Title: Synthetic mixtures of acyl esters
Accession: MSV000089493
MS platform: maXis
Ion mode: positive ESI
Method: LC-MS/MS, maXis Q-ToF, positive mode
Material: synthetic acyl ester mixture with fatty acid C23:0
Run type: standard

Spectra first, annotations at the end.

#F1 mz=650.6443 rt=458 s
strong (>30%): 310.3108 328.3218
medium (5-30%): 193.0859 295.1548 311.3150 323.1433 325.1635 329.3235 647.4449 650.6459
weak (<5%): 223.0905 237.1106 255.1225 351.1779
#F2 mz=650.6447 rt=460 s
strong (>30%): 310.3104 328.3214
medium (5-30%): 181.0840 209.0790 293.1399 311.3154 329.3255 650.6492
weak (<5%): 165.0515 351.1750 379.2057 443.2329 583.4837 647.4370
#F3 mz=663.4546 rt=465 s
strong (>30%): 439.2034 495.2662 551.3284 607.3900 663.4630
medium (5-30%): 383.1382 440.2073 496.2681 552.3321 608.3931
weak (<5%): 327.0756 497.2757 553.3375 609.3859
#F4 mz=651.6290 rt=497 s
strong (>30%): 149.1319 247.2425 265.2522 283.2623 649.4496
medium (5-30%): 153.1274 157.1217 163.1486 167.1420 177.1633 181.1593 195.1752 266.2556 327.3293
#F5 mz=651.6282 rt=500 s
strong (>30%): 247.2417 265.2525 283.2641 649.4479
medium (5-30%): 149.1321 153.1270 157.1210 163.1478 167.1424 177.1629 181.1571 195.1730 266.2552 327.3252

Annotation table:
F1 (650.6443): Main product ions: 328.3218 C20H42NO2+, 310.3108 C20H40NO+. The ion is C42H84NO3+. Confidence 0.96.
Structure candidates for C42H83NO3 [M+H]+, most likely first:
2-(octadecanoylamino)ethyl docosanoate, CCCCCCCCCCCCCCCCCCCCCC(=O)OCCNC(=O)CCCCCCCCCCCCCCCCC (13%)
none of these (87%)
F2 (650.6447): The ion is C42H84NO3+.
Structure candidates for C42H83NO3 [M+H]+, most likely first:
2-(octadecanoylamino)ethyl docosanoate, CCCCCCCCCCCCCCCCCCCCCC(=O)OCCNC(=O)CCCCCCCCCCCCCCCCC (13%)
none of these (87%)
F3 (663.4546): Fragments: 551.3284 C34H48O4P+, 495.2662 C30H40O4P+. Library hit: Tris(2,4-di-tert-butylphenyl)phosphate; C42H63O4P; [M+H]+; CC(C)(C)c1ccc(OP(=O)(Oc2ccc(C(C)(C)C)cc2C(C)(C)C)Oc2ccc(C(C)(C)C)cc2C(C)(C)C)c(C(C)(C)C)c1. Compound class: Organic phosphoric acids and derivatives.
F4 (651.6290): Fragment formulas: 283.2623 C18H35O2+, 265.2522 C18H33O+, 247.2425 C18H31+, 163.1486 C12H19+, 153.1274 C10H17O+, 149.1319 C11H17+. The ion is C42H83O4+. Class: Fatty Acyls. Confidence 0.99.
F5 (651.6282): The ion is C42H83O4+. Class: Fatty Acyls.
